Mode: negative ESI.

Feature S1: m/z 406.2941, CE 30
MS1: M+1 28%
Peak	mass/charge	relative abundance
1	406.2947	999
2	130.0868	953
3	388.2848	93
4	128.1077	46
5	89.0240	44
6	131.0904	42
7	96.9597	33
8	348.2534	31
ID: Likely formula C24H41NO4 ([M-H]-, ion C24H40NO4-). Class: Carboxylic acids and derivatives. Retention time: 4.6 min.
Peak assignments: 406.2947: C24H40NO4- (precursor); 388.2848: C24H38NO3- loss of H2O; 130.0868: C6H12NO2-; 128.1077: C7H14NO-; 89.0240: C3H5O3-

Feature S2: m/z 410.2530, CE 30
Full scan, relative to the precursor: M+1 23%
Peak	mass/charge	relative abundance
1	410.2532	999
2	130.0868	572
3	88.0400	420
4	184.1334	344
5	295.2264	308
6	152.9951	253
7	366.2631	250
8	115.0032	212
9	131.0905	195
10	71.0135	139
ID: Likely formula C22H37NO6 ([M-H]-, ion C22H36NO6-). Retention time: 4.8 min.
Peak assignments: 410.2532: C22H36NO6- (precursor); 366.2631: C21H36NO4- loss of CO2; 295.2264: C18H31O3-; 184.1334: C10H18NO2-; 130.0868: C6H12NO2-; 115.0032: C4H3O4-; 88.0400: C3H6NO2-; 71.0135: C3H3O2-

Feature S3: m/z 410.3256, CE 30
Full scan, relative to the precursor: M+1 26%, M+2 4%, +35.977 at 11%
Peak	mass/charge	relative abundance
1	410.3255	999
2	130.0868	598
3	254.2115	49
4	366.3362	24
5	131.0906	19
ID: Ion formula C24H44NO4-; adduct and structure open. Retention time: 4.9 min.
Peak assignments: 410.3255: C24H44NO4- (precursor); 366.3362: C23H44NO2- loss of CO2; 254.2115: C15H28NO2-; 130.0868: C6H12NO2-

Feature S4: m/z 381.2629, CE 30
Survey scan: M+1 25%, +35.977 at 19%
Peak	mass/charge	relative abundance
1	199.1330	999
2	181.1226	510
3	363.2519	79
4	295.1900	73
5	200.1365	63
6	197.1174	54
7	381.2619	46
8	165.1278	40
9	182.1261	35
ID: Ion formula C22H37O5-; adduct and structure open. Retention time: 4.6 min.
Peak assignments: 381.2619: C22H37O5- (precursor); 363.2519: C22H35O4- loss of H2O; 295.1900: C17H27O4- loss of C5H10O; 199.1330: C11H19O3-; 197.1174: C11H17O3-; 181.1226: C11H17O2-; 165.1278: C11H17O-

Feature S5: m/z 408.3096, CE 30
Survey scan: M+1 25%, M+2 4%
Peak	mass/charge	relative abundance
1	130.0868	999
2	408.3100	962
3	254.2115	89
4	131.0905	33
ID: Likely formula C24H43NO4 ([M-H]-, ion C24H42NO4-). Class: Carboxylic acids and derivatives. Retention time: 4.7 min.
Peak assignments: 408.3100: C24H42NO4- (precursor); 254.2115: C15H28NO2-; 130.0868: C6H12NO2-

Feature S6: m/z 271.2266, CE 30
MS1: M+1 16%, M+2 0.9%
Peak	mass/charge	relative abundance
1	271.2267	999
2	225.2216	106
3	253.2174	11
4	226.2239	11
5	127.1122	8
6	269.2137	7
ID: Ion formula C16H31O3-; adduct and structure open. Retention time: 4.7 min.
Peak assignments: 271.2267: C16H31O3- (precursor); 225.2216: C15H29O- loss of CH2O2; 127.1122: C8H15O-

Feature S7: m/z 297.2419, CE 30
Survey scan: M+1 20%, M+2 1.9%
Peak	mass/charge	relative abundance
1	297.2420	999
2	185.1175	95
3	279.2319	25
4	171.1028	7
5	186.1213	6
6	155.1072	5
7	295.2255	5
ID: Ion formula C18H33O3-; adduct and structure open. Retention time: 4.8 min.
Peak assignments: 297.2420: C18H33O3- (precursor); 279.2319: C18H31O2- loss of H2O; 185.1175: C10H17O3-; 171.1028: C9H15O3-; 155.1072: C9H15O2-

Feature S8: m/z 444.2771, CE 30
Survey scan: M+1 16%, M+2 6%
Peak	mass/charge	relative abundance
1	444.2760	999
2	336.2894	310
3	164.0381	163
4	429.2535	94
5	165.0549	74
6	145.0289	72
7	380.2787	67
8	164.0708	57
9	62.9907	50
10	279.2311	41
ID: Formula only (level 4): C23H43NO5S, [M-H]-. Retention time: 4.9 min.
Peak assignments: 444.2760: C23H42NO5S- (precursor); 429.2535: C22H39NO5S-•; 380.2787: C22H38NO4- loss of CH4OS; 336.2894: C21H38NO2-; 279.2311: C18H31O2-; 165.0549: C9H9O3-; 164.0708: C9H10NO2-; 164.0381: C5H10NO3S-; 145.0289: C9H5O2-; 62.9907: CH3OS-

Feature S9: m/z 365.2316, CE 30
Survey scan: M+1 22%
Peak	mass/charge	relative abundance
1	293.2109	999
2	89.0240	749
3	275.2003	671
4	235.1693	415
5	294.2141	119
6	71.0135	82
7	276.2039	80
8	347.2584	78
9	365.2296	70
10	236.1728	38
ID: Ion formula C21H33O5-; adduct and structure open. Retention time: 4.8 min.
Peak assignments: 365.2296: C21H33O5- (precursor); 293.2109: C18H29O3- loss of C3H4O2; 275.2003: C18H27O2- loss of C3H6O3; 235.1693: C15H23O2-; 89.0240: C3H5O3-; 71.0135: C3H3O2-

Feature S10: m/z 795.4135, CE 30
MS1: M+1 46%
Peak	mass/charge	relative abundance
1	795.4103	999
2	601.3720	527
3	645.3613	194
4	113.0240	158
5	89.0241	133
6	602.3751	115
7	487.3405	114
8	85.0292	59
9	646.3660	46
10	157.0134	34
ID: Likely formula C41H64O15 ([M-H]-, ion C41H63O15-). Retention time: 4.9 min.
Peak assignments: 795.4103: C41H63O15- (precursor); 645.3613: C36H53O10-; 601.3720: C35H53O8-; 487.3405: C30H47O5-; 157.0134: C6H5O5-; 113.0240: C5H5O3-; 89.0241: C3H5O3-; 85.0292: C4H5O2-

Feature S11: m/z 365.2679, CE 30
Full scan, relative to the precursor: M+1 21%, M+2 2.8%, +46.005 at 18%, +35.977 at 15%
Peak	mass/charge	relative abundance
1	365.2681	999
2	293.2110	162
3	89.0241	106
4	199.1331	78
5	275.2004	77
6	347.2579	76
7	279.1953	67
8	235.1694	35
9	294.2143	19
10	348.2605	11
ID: Likely formula C22H38O4 ([M-H]-, ion C22H37O4-). Retention time: 4.8 min.
Peak assignments: 365.2681: C22H37O4- (precursor); 347.2579: C22H35O3- loss of H2O; 293.2110: C18H29O3- loss of C4H8O; 279.1953: C17H27O3- loss of C5H10O; 275.2004: C18H27O2- loss of C4H10O2; 235.1694: C15H23O2-; 199.1331: C11H19O3-; 89.0241: C3H5O3-

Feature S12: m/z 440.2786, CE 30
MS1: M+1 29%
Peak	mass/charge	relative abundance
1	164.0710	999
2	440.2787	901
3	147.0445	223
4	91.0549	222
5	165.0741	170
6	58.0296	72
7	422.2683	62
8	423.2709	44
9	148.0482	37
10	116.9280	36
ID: Likely formula C27H39NO4 ([M-H]-, ion C27H38NO4-). Retention time: 4.7 min.
Peak assignments: 440.2787: C27H38NO4- (precursor); 422.2683: C27H36NO3- loss of H2O; 164.0710: C9H10NO2-; 147.0445: C9H7O2-; 91.0549: C7H7-; 58.0296: C2H4NO-

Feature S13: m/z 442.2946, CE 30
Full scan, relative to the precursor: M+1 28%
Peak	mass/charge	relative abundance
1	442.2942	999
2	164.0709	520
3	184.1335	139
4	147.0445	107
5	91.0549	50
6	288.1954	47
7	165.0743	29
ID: Likely formula C27H41NO4 ([M-H]-, ion C27H40NO4-). Retention time: 4.8 min.
Peak assignments: 442.2942: C27H40NO4- (precursor); 288.1954: C18H26NO2-; 184.1335: C10H18NO2-; 164.0709: C9H10NO2-; 147.0445: C9H7O2-; 91.0549: C7H7-

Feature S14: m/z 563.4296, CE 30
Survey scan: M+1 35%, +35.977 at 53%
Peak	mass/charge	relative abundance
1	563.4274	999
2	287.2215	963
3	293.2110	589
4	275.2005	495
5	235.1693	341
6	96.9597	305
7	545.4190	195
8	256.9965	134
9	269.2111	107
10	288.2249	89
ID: Ion formula C34H59O6-; adduct and structure open. Retention time: 5.0 min.
Peak assignments: 563.4274: C34H59O6- (precursor); 545.4190: C34H57O5- loss of H2O; 293.2110: C18H29O3-; 287.2215: C16H31O4-; 275.2005: C18H27O2-; 269.2111: C16H29O3-; 235.1693: C15H23O2-

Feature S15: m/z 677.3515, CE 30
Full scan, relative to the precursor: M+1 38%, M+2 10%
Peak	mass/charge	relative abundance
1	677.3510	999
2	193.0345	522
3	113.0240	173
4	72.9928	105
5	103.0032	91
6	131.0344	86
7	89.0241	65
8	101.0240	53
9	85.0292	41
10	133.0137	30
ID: C36H54O12, [M-H]-: Medicagenic acid 3-O-b-D-glucuronide or an isomer (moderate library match). CC1(C)CCC2(C(=O)O)CCC3(C)C(=CCC4C5(C)CC(O)C(OC6OC(C(=O)O)C(O)C(O)C6O)C(C)(C(=O)O)C5CCC43C)C2C1. Retention time: 4.8 min.
Peak assignments: 677.3510: C36H53O12- (precursor); 193.0345: C6H9O7-; 133.0137: C4H5O5-; 131.0344: C5H7O4-; 113.0240: C5H5O3-; 101.0240: C4H5O3-; 89.0241: C3H5O3-; 72.9928: C2HO3-

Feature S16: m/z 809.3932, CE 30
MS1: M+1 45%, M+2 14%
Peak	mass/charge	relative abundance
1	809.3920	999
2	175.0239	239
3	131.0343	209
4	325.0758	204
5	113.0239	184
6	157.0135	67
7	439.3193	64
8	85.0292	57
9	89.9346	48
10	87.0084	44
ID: Likely formula C41H62O16 ([M-H]-, ion C41H61O16-). Retention time: 5.0 min.
Peak assignments: 809.3920: C41H61O16- (precursor); 439.3193: C29H43O3-; 325.0758: C11H17O11-; 175.0239: C6H7O6-; 157.0135: C6H5O5-; 131.0343: C5H7O4-; 113.0239: C5H5O3-; 87.0084: C3H3O3-; 85.0292: C4H5O2-

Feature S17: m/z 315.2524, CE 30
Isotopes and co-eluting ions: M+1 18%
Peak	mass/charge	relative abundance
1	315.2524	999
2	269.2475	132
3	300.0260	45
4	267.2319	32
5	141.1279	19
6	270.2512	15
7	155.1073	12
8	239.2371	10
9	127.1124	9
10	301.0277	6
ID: Ion formula C18H35O4-; adduct and structure open. Retention time: 4.9 min.
Peak assignments: 315.2524: C18H35O4- (precursor); 269.2475: C17H33O2- loss of CH2O2; 267.2319: C17H31O2- loss of CH4O2; 239.2371: C16H31O- loss of C2H4O3; 155.1073: C9H15O2-; 141.1279: C9H17O-; 127.1124: C8H15O-

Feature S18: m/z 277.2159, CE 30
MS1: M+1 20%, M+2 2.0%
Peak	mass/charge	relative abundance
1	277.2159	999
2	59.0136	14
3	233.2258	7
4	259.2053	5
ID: Ion formula C18H29O2-; adduct and structure open. Possibly formed in the source. Retention time: 5.0 min.
Peak assignments: 277.2159: C18H29O2- (precursor); 259.2053: C18H27O- loss of H2O; 233.2258: C17H29- loss of CO2; 59.0136: C2H3O2-

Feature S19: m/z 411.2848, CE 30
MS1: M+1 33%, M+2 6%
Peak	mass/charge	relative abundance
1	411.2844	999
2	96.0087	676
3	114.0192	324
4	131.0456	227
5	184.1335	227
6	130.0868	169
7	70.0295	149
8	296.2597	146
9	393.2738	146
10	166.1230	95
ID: Likely formula C22H40N2O5 ([M-H]-, ion C22H39N2O5-). Retention time: 4.7 min.
Peak assignments: 411.2844: C22H39N2O5- (precursor); 393.2738: C22H37N2O4- loss of H2O; 184.1335: C10H18NO2-; 166.1230: C10H16NO-; 131.0456: C4H7N2O3-; 130.0868: C6H12NO2-; 114.0192: C4H4NO3-; 96.0087: C4H2NO2-; 70.0295: C3H4NO-

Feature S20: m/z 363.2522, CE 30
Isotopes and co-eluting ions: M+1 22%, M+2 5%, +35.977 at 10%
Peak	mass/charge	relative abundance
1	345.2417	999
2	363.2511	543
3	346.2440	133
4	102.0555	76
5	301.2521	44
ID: Likely formula C22H36O4 ([M-H]-, ion C22H35O4-). Retention time: 4.9 min.
Chance of each structure for C22H36O4 [M-H]-: 16,16-dimethyl Prostaglandin A1, CCCCC(C)(C)C(O)C=CC1C=CC(=O)C1CCCCCCC(=O)O (19%); something else (81%)
Peak assignments: 363.2511: C22H35O4- (precursor); 345.2417: C22H33O3- loss of H2O; 301.2521: C21H33O- loss of CH2O3

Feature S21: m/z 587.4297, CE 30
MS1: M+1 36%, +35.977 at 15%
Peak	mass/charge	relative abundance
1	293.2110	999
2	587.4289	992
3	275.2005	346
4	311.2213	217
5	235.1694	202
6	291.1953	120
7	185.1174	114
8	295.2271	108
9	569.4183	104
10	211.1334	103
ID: Best ion formula, uncertain: C36H59O6-. Retention time: 5.0 min.
Peak assignments: 587.4289: C36H59O6- (precursor); 569.4183: C36H57O5- loss of H2O; 311.2213: C18H31O4-; 295.2271: C18H31O3-; 293.2110: C18H29O3-; 291.1953: C18H27O3-; 275.2005: C18H27O2-; 235.1694: C15H23O2-; 211.1334: C12H19O3-; 185.1174: C10H17O3-

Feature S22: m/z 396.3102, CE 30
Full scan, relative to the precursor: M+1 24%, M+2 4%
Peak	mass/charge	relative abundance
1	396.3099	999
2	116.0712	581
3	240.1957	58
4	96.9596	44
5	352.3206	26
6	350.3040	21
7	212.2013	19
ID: Likely formula C23H43NO4 ([M-H]-, ion C23H42NO4-). Retention time: 4.8 min.
Peak assignments: 396.3099: C23H42NO4- (precursor); 352.3206: C22H42NO2- loss of CO2; 240.1957: C14H26NO2-; 116.0712: C5H10NO2-

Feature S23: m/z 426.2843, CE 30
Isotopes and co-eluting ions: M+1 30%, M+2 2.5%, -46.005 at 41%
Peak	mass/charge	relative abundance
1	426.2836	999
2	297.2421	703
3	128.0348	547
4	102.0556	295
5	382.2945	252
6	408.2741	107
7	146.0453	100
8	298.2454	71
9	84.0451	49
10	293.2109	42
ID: Ion formula C23H40NO6-; adduct and structure open. Retention time: 4.8 min.
Peak assignments: 426.2836: C23H40NO6- (precursor); 408.2741: C23H38NO5- loss of H2O; 382.2945: C22H40NO4- loss of CO2; 297.2421: C18H33O3-; 293.2109: C18H29O3-; 146.0453: C5H8NO4-; 128.0348: C5H6NO3-; 102.0556: C4H8NO2-; 84.0451: C4H6NO-

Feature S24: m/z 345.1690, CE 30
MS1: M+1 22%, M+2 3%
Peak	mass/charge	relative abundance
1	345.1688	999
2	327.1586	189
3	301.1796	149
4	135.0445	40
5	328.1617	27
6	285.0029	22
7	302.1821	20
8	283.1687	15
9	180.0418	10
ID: Likely formula C20H26O5 ([M-H]-, ion C20H25O5-). Retention time: 4.8 min.
Peak assignments: 345.1688: C20H25O5- (precursor); 327.1586: C20H23O4- loss of H2O; 301.1796: C19H25O3- loss of CO2; 283.1687: C19H23O2- loss of CH2O3; 135.0445: C8H7O2-

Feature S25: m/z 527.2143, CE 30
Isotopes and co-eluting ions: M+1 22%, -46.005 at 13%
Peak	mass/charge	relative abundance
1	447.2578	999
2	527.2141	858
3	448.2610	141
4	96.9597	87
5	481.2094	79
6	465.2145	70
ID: Ion formula C22H39O12S-; adduct and structure open. Class: Fatty Acyls. Retention time: 4.9 min.
Peak assignments: 527.2141: C22H39O12S- (precursor); 481.2094: C21H37O10S- loss of CH2O2; 465.2145: C21H37O9S- loss of CH2O3; 447.2578: C22H39O9- loss of SO3; 96.9597: HO4S-

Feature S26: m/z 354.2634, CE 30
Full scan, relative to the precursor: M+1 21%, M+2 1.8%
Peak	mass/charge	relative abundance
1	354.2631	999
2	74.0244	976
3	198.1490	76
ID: Ion formula C20H36NO4-; adduct and structure open. Class: Carboxylic acids and derivatives. Retention time: 4.8 min.
Peak assignments: 354.2631: C20H36NO4- (precursor); 198.1490: C11H20NO2-; 74.0244: C2H4NO2-

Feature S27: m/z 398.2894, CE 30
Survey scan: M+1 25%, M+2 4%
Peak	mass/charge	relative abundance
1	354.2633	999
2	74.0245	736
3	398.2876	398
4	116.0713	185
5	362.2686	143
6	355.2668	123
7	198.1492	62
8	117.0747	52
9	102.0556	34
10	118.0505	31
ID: Ion formula C22H40NO5-; adduct and structure open. Retention time: 4.8 min.
Peak assignments: 398.2876: C22H40NO5- (precursor); 362.2686: C22H36NO3- loss of 2 H2O; 354.2633: C20H36NO4- loss of C2H4O; 198.1492: C11H20NO2-; 116.0713: C5H10NO2-; 74.0245: C2H4NO2-

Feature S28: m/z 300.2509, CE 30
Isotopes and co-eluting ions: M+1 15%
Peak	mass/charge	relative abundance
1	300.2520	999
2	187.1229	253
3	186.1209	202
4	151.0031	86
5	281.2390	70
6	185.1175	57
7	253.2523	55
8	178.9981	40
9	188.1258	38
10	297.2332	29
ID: No annotation. Retention time: 4.7 min.

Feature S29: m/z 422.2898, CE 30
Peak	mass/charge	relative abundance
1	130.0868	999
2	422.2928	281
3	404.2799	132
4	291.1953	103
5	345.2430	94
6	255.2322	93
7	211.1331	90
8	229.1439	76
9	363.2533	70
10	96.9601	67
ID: Likely formula C24H41NO5 ([M-H]-, ion C24H40NO5-). Retention time: 4.7 min.
Peak assignments: 422.2928: C24H40NO5- (precursor); 404.2799: C24H38NO4- loss of H2O; 363.2533: C22H35O4- loss of C2H5NO; 345.2430: C22H33O3- loss of C2H7NO2; 291.1953: C18H27O3-; 255.2322: C16H31O2-; 229.1439: C12H21O4-; 211.1331: C12H19O3-; 130.0868: C6H12NO2-

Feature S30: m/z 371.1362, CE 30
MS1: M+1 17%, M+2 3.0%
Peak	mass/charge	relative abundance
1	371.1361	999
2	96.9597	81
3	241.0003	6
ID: Likely formula C14H28O9S ([M-H]-, ion C14H27O9S-). Retention time: 4.7 min.
Peak assignments: 371.1361: C14H27O9S- (precursor); 96.9597: HO4S-

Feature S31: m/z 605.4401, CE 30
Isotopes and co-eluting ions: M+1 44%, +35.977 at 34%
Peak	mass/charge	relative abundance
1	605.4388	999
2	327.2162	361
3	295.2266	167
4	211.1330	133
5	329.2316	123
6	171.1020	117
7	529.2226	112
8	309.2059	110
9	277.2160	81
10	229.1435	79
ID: Best ion formula, uncertain: C36H61O7-. Retention time: 5.0 min.
Peak assignments: 605.4388: C36H61O7- (precursor); 329.2316: C18H33O5-; 327.2162: C18H31O5-; 309.2059: C18H29O4-; 295.2266: C18H31O3-; 277.2160: C18H29O2-; 229.1435: C12H21O4-; 211.1330: C12H19O3-; 171.1020: C9H15O3-

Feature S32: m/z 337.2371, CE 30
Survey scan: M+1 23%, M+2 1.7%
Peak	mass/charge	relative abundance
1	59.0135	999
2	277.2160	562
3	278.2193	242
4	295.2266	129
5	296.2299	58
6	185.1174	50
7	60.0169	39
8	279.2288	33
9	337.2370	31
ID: Ion formula C20H33O4-; adduct and structure open. Retention time: 4.8 min.
Peak assignments: 337.2370: C20H33O4- (precursor); 295.2266: C18H31O3- loss of C2H2O; 277.2160: C18H29O2- loss of C2H4O2; 185.1174: C10H17O3-; 59.0135: C2H3O2-

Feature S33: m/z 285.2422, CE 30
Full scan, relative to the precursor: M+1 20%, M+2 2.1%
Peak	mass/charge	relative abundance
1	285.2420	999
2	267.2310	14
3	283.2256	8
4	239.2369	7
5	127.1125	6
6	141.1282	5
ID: Ion formula C17H33O3-; adduct and structure open. Class: Fatty Acyls. Retention time: 4.8 min.
Peak assignments: 285.2420: C17H33O3- (precursor); 267.2310: C17H31O2- loss of H2O; 239.2369: C16H31O- loss of CH2O2; 141.1282: C9H17O-; 127.1125: C8H15O-

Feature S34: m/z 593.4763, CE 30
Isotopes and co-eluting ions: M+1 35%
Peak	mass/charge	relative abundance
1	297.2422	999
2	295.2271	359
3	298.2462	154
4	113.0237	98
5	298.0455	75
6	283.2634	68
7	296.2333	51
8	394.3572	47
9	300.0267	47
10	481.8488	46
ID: Ion formula C36H65O6-; adduct and structure open. Retention time: 4.7 min.
Peak assignments: 297.2422: C18H33O3-; 295.2271: C18H31O3-; 283.2634: C18H35O2-; 113.0237: C5H5O3-

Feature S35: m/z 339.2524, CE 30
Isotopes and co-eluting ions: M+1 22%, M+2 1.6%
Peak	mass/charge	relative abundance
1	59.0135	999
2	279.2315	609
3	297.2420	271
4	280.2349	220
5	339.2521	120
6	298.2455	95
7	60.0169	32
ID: Ion formula C20H35O4-; adduct and structure open. Retention time: 5.0 min.
Peak assignments: 339.2521: C20H35O4- (precursor); 297.2420: C18H33O3- loss of C2H2O; 279.2315: C18H31O2- loss of C2H4O2; 59.0135: C2H3O2-

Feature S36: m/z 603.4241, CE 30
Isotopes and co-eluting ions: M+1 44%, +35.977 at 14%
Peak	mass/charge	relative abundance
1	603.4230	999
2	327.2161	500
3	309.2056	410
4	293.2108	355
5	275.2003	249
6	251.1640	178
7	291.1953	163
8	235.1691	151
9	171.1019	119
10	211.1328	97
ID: Ion formula C36H59O7-; adduct and structure open. Retention time: 4.9 min.
Peak assignments: 603.4230: C36H59O7- (precursor); 327.2161: C18H31O5-; 309.2056: C18H29O4-; 293.2108: C18H29O3-; 291.1953: C18H27O3-; 275.2003: C18H27O2-; 251.1640: C15H23O3-; 235.1691: C15H23O2-; 211.1328: C12H19O3-; 171.1019: C9H15O3-

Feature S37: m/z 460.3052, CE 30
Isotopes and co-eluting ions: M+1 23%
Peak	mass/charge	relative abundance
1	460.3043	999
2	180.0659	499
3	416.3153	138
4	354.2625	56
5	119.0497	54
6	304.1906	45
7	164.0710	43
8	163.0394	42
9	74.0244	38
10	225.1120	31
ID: Likely formula C27H43NO5 ([M-H]-, ion C27H42NO5-). Retention time: 4.7 min.
Peak assignments: 460.3043: C27H42NO5- (precursor); 416.3153: C26H42NO3- loss of CO2; 354.2625: C20H36NO4-; 304.1906: C18H26NO3-; 225.1120: C12H17O4-; 180.0659: C9H10NO3-; 164.0710: C9H10NO2-; 163.0394: C9H7O3-; 119.0497: C8H7O-; 74.0244: C2H4NO2-

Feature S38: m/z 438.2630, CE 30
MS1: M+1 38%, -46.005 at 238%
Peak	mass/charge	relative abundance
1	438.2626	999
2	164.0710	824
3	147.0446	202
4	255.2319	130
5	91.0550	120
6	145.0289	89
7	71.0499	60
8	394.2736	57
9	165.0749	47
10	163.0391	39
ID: Ion formula C27H36NO4-; adduct and structure open. Retention time: 4.7 min.
Peak assignments: 438.2626: C27H36NO4- (precursor); 394.2736: C26H36NO2- loss of CO2; 164.0710: C9H10NO2-; 163.0391: C9H7O3-; 147.0446: C9H7O2-; 145.0289: C9H5O2-; 91.0550: C7H7-; 71.0499: C4H7O-

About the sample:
Source: Medicago sativa (alfalfa silage)
Acquired on: Thermo Orbitrap Exploris 120
Method: negative mode
Treatment: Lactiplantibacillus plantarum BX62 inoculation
Material: alfalfa silage
Sample metadata: sample source: BX62 Silage; chromatography: Reversed phase; Phenomenex Kinetex HILIC (50 x 2.1 mm, 2.6 μm)
Dataset: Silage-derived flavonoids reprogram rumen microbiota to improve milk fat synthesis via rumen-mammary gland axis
